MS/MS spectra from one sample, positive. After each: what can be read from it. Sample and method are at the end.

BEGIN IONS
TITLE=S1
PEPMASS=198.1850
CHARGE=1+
198.186 100 precursor
181.159 43 C12H21O+ loss of NH3
163.148 60 C12H19+ loss of H2O + NH3
121.102 18 C9H13+ loss of C3H11NO
115.965 17
114.092 18 C6H12NO+ loss of C6H12
111.081 17 C7H11O+ loss of C5H13N
107.086 20 C8H11+ loss of C4H13NO
100.076 21 C5H10NO+ loss of C7H14
97.102 35 C7H13+
95.086 24 C7H11+
91.055 46 C7H7+
83.086 77 C6H11+
81.071 26 C6H9+
69.071 47 C5H9+
67.055 14 C5H7+
57.071 23 C4H9+
55.055 41 C4H7+
END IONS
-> The ion is C12H24NO+. Likely class: Fatty Acyls. Retention time: 157 s.

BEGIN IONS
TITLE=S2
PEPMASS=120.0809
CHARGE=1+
120.081 100 precursor
103.055 40 C8H7+ loss of NH3
102.092 2
95.050 1
93.071 10 C7H9+ loss of HCN
91.055 4 C7H7+ loss of CH3N
74.061 2
56.050 1
END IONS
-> The ion is C8H10N+. Retention time: 30 s.

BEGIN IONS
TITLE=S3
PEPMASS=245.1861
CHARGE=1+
245.186 14 precursor
185.165 4
146.118 47 C7H16NO2+ loss of C5H9NO
86.097 47 C5H12N+
72.081 100 C4H10N+
55.055 9 C4H7+
END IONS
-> Ion C12H25N2O3+, likely [M+H]+ of C12H24N2O3; structure open. Likely class: Carboxylic acids and derivatives. Retention time: 140 s.

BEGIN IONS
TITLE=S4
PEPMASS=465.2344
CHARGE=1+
465.235 21 precursor
346.176 5 C18H24N3O4+
318.166 11 C13H24N3O6+
245.129 10 C14H17N2O2+
221.113 7 C8H17N2O5+
217.134 9 C13H17N2O+
203.103 11 C8H15N2O4+
199.108 6 C9H15N2O3+
171.113 7 C8H15N2O2+
129.103 7 C6H13N2O+
120.081 31 C8H10N+
110.072 10 C5H8N3+
86.097 13 C5H12N+
84.081 14 C5H10N+
84.045 5 C4H6NO+
74.061 12 C3H8NO+
72.081 14 C4H10N+
70.066 100 C4H8N+
END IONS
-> Ion C22H33N4O7+, likely [M+H]+ of C22H32N4O7; structure open. Likely class: Polypeptides. Retention time: 131 s.
Ranked candidates for C22H32N4O7 [M+H]+: CC(O)C(NC(=O)C(NC(=O)C1CCCN1C(=O)C(N)Cc1ccccc1)C(C)O)C(=O)O (in silico) 0.20; not listed 0.80

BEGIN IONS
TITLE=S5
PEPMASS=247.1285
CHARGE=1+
247.131 28 precursor
229.118 15 C10H17N2O4+ loss of H2O
228.979 7
212.092 21 C10H14NO4+ loss of H2O + NH3
201.124 54 C9H17N2O3+ loss of CH2O2
187.108 15 C8H15N2O3+ loss of C2H4O2
183.113 8 C9H15N2O2+ loss of CH2O2 + H2O
166.086 14 C9H12NO2+ loss of CH7NO3
141.102 20 C7H13N2O+
132.102 60 C6H14NO2+
113.108 9 C6H13N2+
110.024 9 C5H4NO2+
88.040 57 C3H6NO2+
86.097 100 C5H12N+
74.024 8 C2H4NO2+
70.066 11 C4H8N+
70.030 10 C3H4NO+
69.071 9 C5H9+
END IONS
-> Ion C10H19N2O5+, likely [M+H]+ of C10H18N2O5; structure open. Likely class: Carboxylic acids and derivatives. Retention time: 58 s.
Ranked candidates for C10H18N2O5 [M+H]+: Asp-Ile, CCC(C)C(NC(=O)C(N)CC(=O)O)C(=O)O 0.24; aspartylleucine, CC(C)CC(NC(=O)C(N)CC(=O)O)C(=O)O 0.12; not listed 0.64

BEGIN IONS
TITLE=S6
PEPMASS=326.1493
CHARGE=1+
326.151 26 precursor
285.021 10
281.128 9
276.113 20 C17H14N3O+ loss of CH6O2
266.129 54 C16H16N3O+ loss of C2H4O2
235.096 8
218.092 10 C11H12N3O2+
204.077 33 C10H10N3O2+
186.055 43 C11H8NO2+
175.074 9
168.045 30 C11H6NO+
142.065 10 C10H8N+
140.050 10 C10H6N+
130.065 16 C9H8N+
130.017 7
115.055 26 C9H7+
107.050 100 C7H7O+
91.055 28 C7H7+
END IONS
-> Ion C18H20N3O3+, likely [M+H]+ of C18H19N3O3; structure open. Retention time: 145 s.

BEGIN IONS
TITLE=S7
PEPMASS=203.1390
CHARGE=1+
203.140 14 precursor
179.981 16
162.008 32
161.097 17
157.134 14 C8H17N2O+ loss of CH2O2
148.978 23
143.997 13
133.975 44
132.102 89 C6H14NO2+ loss of C3H5NO
129.139 34 C7H17N2+ loss of C2H2O3
128.951 19
112.112 36 C7H14N+ loss of C2H5NO3
91.055 13 C7H7+
86.097 100 C5H12N+
84.960 64
72.081 96 C4H10N+
55.935 39
55.055 13 C4H7+
END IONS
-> Ion C9H19N2O3+, likely [M+H]+ of C9H18N2O3; structure open. Likely class: Carboxylic acids and derivatives. Retention time: 50 s.
Ranked candidates for C9H18N2O3 [M+H]+: Ala-Leu, CC(C)CC(NC(=O)C(C)N)C(=O)O 0.23; Ala-Ile, CCC(C)C(NC(=O)C(C)N)C(=O)O 0.13; Leu-ala, CC(C)CC(N)C(=O)NC(C)C(=O)O 0.04; H-Beta-Ala-Leu-OH, CC(C)CC(NC(=O)CCN)C(=O)O 0.03; not listed 0.57

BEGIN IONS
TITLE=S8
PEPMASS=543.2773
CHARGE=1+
411.225 6 C19H31N4O6+
393.869 5
383.228 8
329.181 37
312.156 14 C14H22N3O5+
197.128 18 C8H15N5O+•
193.002 4
169.134 37 C9H17N2O+
159.849 4
153.839 4
133.061 6 C4H9N2O3+
72.082 20 C4H10N+
70.066 100 C4H8N+
52.900 3
END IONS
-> Ion C23H39N6O9+, likely [M+H]+ of C23H38N6O9; structure open. Likely class: Polypeptides. Retention time: 108 s.
Ranked candidates for C23H38N6O9 [M+H]+: CC(C)C(N)C(=O)NC(CC(=O)O)C(=O)N1CCCC1C(=O)NC(C(=O)NC(CC(N)=O)C(=O)O)C(C)C (in silico) 0.20; not listed 0.80

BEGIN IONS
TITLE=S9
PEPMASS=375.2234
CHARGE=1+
375.225 100 precursor
260.197 31 C12H26N3O3+
244.166 7 C11H22N3O3+
205.082 8 C7H13N2O5+
201.124 58 C9H17N2O3+
156.102 20 C8H14NO2+
147.113 70 C6H15N2O2+
141.103 11 C7H13N2O+
130.087 60 C6H12NO2+
129.102 36 C6H13N2O+
128.046 12 C4H6N3O2+
88.040 15 C3H6NO2+
86.097 97 C5H12N+
84.081 98 C5H10N+
84.045 9 C4H6NO+
72.082 45 C4H10N+
70.066 24 C4H8N+
69.071 7 C5H9+
END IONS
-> Ion C16H31N4O6+, likely [M+H]+ of C16H30N4O6; structure open. Likely class: Polypeptides. Retention time: 27 s.
Ranked candidates for C16H30N4O6 [M+H]+: aspartylleucyllysine, CC(C)CC(NC(=O)C(N)CC(=O)O)C(=O)NC(CCCCN)C(=O)O 0.27; aspartylisoleucyllysine, CCC(C)C(NC(=O)C(N)CC(=O)O)C(=O)NC(CCCCN)C(=O)O 0.06; leucylaspartyllysine, CC(C)CC(N)C(=O)NC(CC(=O)O)C(=O)NC(CCCCN)C(=O)O 0.04; not listed 0.63

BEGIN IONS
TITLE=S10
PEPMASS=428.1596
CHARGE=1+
428.161 66 precursor
410.150 100 C25H20N3O3+ loss of H2O
382.155 31 C24H20N3O2+ loss of CH2O2
308.139 16 C18H18N3O2+
304.108 22 C18H14N3O2+
294.124 7 C17H16N3O2+
291.114 12 C18H15N2O2+
290.092 6 C17H12N3O2+
278.129 7 C17H16N3O+
276.113 27 C17H14N3O+
261.103 9 C17H13N2O+
248.107 8 C17H14NO+
200.082 13 C11H10N3O+
144.045 9 C9H6NO+
123.044 6 C7H7O2+
121.029 33 C7H5O2+
107.050 30 C7H7O+
91.055 47 C7H7+
END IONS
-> Ion C25H22N3O4+, likely [M+H]+ of C25H21N3O4; structure open. Retention time: 155 s.
Ranked candidates for C25H21N3O4 [M+H]+: O=C(Nc1ncc(-c2ccc(O)cc2)nc1Cc1ccccc1)C(O)c1ccc(O)cc1 (in silico) 0.12; not listed 0.88

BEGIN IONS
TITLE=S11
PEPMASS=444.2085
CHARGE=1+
444.209 27 precursor
427.183 4 C18H27N4O8+ loss of NH3
329.181 5
312.155 36 C14H22N3O5+
232.129 9 C9H18N3O4+
213.087 23 C9H13N2O4+
196.061 17 C9H10NO4+
185.092 30 C8H13N2O3+
171.077 5 C7H11N2O3+
169.134 10 C9H17N2O+
167.081 5 C8H11N2O2+
152.057 4
133.061 11 C4H9N2O3+
125.071 13 C6H9N2O+
88.040 9 C3H6NO2+
72.081 96 C4H10N+
70.066 100 C4H8N+
55.055 7 C4H7+
END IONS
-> Ion C18H30N5O8+, likely [M+H]+ of C18H29N5O8; structure open. Likely class: Polypeptides. Retention time: 29 s.
Ranked candidates for C18H29N5O8 [M+H]+: CC(C)C(NC(=O)C1CCCN1C(=O)C(N)CC(=O)O)C(=O)NC(CC(N)=O)C(=O)O (in silico) 0.18; not listed 0.82

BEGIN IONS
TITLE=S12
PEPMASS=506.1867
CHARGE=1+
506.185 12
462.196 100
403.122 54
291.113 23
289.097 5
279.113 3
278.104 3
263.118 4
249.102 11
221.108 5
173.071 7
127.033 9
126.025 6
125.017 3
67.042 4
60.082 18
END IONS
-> Unknown. Retention time: 139 s.

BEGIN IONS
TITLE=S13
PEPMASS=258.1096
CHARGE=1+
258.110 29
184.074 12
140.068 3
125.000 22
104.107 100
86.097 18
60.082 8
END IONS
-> Not annotated. Retention time: 24 s.

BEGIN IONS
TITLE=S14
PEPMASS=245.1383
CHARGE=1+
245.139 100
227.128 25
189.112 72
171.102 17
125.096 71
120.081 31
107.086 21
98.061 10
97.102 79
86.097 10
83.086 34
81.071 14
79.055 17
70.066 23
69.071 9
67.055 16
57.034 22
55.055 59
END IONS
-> No annotation. Retention time: 143 s.

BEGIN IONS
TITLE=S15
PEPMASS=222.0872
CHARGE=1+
222.088 15 precursor
194.093 12 C9H12N3O2+ loss of CO
190.061 26 C9H8N3O2+ loss of CH4O
152.071 100 C8H10NO2+ loss of C2H2N2O
120.045 47 C7H6NO+
86.097 5
END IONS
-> Ion C10H12N3O3+, likely [M+H]+ of C10H11N3O3; structure open. Retention time: 31 s.

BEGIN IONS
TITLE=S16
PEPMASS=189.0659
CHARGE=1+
189.066 100 precursor
146.060 15 C9H8NO+ loss of HNCO
145.076 2 C9H9N2+ loss of CO2
129.070 1
128.050 6 C9H6N+ loss of CH3NO2
120.081 1
118.066 19 C8H8N+ loss of C2HNO2
117.058 1
104.050 12 C7H6N+ loss of C3H3NO2
103.055 11 C8H7+ loss of C2H2N2O2
91.055 5 C7H7+ loss of C3H2N2O2
67.030 1 C3H3N2+
END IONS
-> Ion formula probably C10H9N2O2+. Retention time: 148 s.

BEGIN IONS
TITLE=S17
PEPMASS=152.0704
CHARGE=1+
152.071 54 precursor
134.060 9 C8H8NO+ loss of H2O
128.987 14
120.045 24 C7H6NO+ loss of CH4O
107.050 100 C7H7O+ loss of CH3NO
92.900 7
END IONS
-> The ion is C8H10NO2+. Retention time: 39 s.

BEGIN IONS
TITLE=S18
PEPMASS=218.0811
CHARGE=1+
218.082 63 precursor
200.071 8 C12H10NO2+ loss of H2O
176.972 8
175.076 48 C11H11O2+ loss of HNCO
174.092 18 C11H12NO+ loss of CO2
173.060 93 C11H9O2+ loss of CH3NO
172.076 13 C11H10NO+ loss of CH2O2
157.065 12 C11H9O+ loss of CH3NO2
148.076 62 C9H10NO+ loss of C3H2O2
147.081 23 C10H11O+ loss of C2HNO2
145.065 13 C10H9O+ loss of C2H3NO2
131.086 15 C10H11+ loss of C2HNO3
129.070 100 C10H9+ loss of C2H3NO3
120.081 26 C8H10N+ loss of C4H2O3
117.070 22 C9H9+
103.055 16 C8H7+
97.029 38 C5H5O2+
91.055 10 C7H7+
END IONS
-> The ion is C12H12NO3+. Retention time: 143 s.

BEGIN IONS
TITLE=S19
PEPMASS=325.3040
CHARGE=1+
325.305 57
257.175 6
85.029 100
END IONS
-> Unknown. Retention time: 159 s.

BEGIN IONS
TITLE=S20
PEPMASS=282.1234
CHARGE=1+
282.124 83 precursor
265.097 54 C16H13N2O2+ loss of NH3
222.092 40 C15H12NO+ loss of CH4N2O
191.069 11 C9H9N3O2+•
162.103 14 C9H12N3+
145.076 6 C9H9N2+
137.071 13 C7H9N2O+
135.091 4 C8H11N2+
125.015 6
121.029 30 C7H5O2+
120.081 6 C8H10N+
120.045 100 C7H6NO+
118.066 48 C8H8N+
103.055 17 C8H7+
95.061 4 C5H7N2+
91.055 15 C7H7+
70.066 6 C4H8N+
END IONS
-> Ion formula probably C16H16N3O2+. Retention time: 138 s.

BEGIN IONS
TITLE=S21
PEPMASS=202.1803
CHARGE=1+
184.170 30 C11H22NO+ loss of H2O
167.143 60 C11H19O+ loss of H2O + NH3
149.133 100 C11H17+ loss of 2 H2O + NH3
121.102 19 C9H13+ loss of C2H11NO2
111.081 20 C7H11O+ loss of C4H13NO
109.102 16 C8H13+ loss of C3H11NO2
107.086 27 C8H11+ loss of C3H13NO2
97.102 17 C7H13+
97.065 24 C6H9O+
95.086 19 C7H11+
93.070 28 C7H9+
83.086 75 C6H11+
81.071 27 C6H9+
72.082 18 C4H10N+
69.071 72 C5H9+
67.055 18 C5H7+
57.071 32 C4H9+
55.055 44 C4H7+
END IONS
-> The ion is C11H24NO2+. Retention time: 149 s.

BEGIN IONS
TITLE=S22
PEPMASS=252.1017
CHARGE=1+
252.102 100 precursor
229.075 5
174.055 5 C10H8NO2+ loss of C6H6
146.060 58 C9H8NO+
135.044 5 C8H7O2+
121.029 4 C7H5O2+
120.045 9 C7H6NO+
107.050 8 C7H7O+
91.055 12 C7H7+
END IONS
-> The ion is C16H14NO2+. Retention time: 149 s.

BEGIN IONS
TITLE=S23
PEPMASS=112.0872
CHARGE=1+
112.087 25 precursor
95.061 100 C5H7N2+ loss of NH3
83.061 9 C4H7N2+ loss of CH3N
68.050 4 C4H6N+ loss of CH4N2
END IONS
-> C5H9N3, seen as [M+H]+; assigned to Histamine, NCCc1c[nH]cn1. Likely class: Organonitrogen compounds. Retention time: 18 s.
Ranked candidates for C5H9N3 [M+H]+: Histamine, NCCc1c[nH]cn1 0.97; not listed 0.03

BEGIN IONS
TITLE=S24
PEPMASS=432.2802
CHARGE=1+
415.254 39 C18H39O10+ loss of NH3
327.202 3
221.139 5 C10H21O5+
177.112 24 C8H17O4+
133.086 62 C6H13O3+
130.087 4
129.103 9
120.081 6
110.072 7
102.055 4
89.060 100 C4H9O2+
88.040 5
87.045 6 C4H7O2+
86.097 24
84.081 14
84.045 8
72.081 9
70.066 25
END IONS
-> The ion is C18H42NO10+. Likely class: Organooxygen compounds. Retention time: 136 s.

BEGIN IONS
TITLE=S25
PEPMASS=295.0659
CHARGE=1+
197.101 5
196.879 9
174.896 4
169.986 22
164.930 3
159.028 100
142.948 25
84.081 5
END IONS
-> No annotation. Retention time: 21 s.

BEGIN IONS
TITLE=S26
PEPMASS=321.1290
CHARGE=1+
321.129 40 precursor
303.118 6
284.889 8
275.124 5 C11H19N2O6+ loss of CH2O2
266.879 5
258.097 5 C11H16NO6+ loss of CH5NO2
257.113 7 C11H17N2O5+ loss of CH2O2 + H2O
240.087 5 C11H14NO5+ loss of CH7NO3
212.092 7 C10H14NO4+
204.123 43 C9H18NO4+
164.930 42
157.097 5 C7H13N2O2+
147.113 20 C6H15N2O2+
130.087 26 C6H12NO2+
129.018 4 C5H5O4+
85.029 35 C4H5O2+
84.081 100 C5H10N+
60.082 5 C3H10N+
END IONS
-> Ion C12H21N2O8+, likely [M+H]+ of C12H20N2O8; structure open. Likely class: Carboxylic acids and derivatives. Retention time: 19 s.
Ranked candidates for C12H20N2O8 [M+H]+: NC(CCCCNC(=O)C(O)(CC(=O)O)CC(=O)O)C(=O)O 0.18; NCCCCC(NC(=O)C(O)(CC(=O)O)CC(=O)O)C(=O)O (in silico) 0.04; NCCCCC(N)C(=O)OC(=O)CC(O)(CC(=O)O)C(=O)O 0.04; not listed 0.74

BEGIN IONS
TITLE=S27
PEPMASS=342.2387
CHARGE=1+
342.239 21 precursor
229.155 58 C11H21N2O3+
211.144 10 C11H19N2O2+
183.149 8 C10H19N2O+
86.097 19 C5H12N+
70.066 100 C4H8N+
END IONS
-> [M+H]+, C17H31N3O4, CCC(C)C(N)C(=O)N1CCCC1C(=O)NC(C(=O)O)C(C)CC, diprotin A [level 2] No standard was run, so an isomer is possible. Belongs to Organic acids and derivatives / Carboxylic acids and derivatives. Retention time: 138 s.

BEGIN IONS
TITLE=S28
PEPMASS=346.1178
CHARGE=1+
346.119 100 precursor
328.104 1
302.129 2 C19H16N3O+ loss of CO2
300.113 14 C19H14N3O+ loss of CH2O2
299.105 19 C19H13N3O+•
298.097 2
273.104 1 C18H13N2O+ loss of C2H3NO2
272.118 1 C18H14N3+ loss of C2H2O3
260.095 1
224.083 1 C13H10N3O+
194.071 1
132.045 1 C8H6NO+
107.049 1 C7H7O+
91.055 1 C7H7+
END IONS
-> Ion C20H16N3O3+, likely [M+H]+ of C20H15N3O3; structure open. Retention time: 156 s.

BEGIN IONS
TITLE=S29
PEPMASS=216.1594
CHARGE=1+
199.045 50
198.149 100 C11H20NO2+ loss of H2O
180.139 7 C11H18NO+ loss of 2 H2O
170.154 9 C10H20NO+ loss of CH2O2
163.112 4
153.128 11 C10H17O+ loss of CH5NO2
152.144 16 C10H18N+ loss of CH2O2 + H2O
135.117 22 C10H15+ loss of CH7NO3
107.086 9 C8H11+
100.076 5 C5H10NO+
97.065 8 C6H9O+
95.086 5 C7H11+
93.070 9 C7H9+
83.086 4
81.071 6 C6H9+
79.055 5 C6H7+
69.071 23 C5H9+
67.055 6 C5H7+
END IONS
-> Ion C11H22NO3+, likely [M+H]+ of C11H21NO3; structure open. Retention time: 148 s.

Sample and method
Organism or sample type: Mus musculus
MS platform: Q Exactive Plus
Material: lung tissue
Health: influenza
Extract: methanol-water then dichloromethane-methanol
Latitude and longitude as deposited: 35.19 N, 97.44 W
Treatment: influenza A virus infection
Method: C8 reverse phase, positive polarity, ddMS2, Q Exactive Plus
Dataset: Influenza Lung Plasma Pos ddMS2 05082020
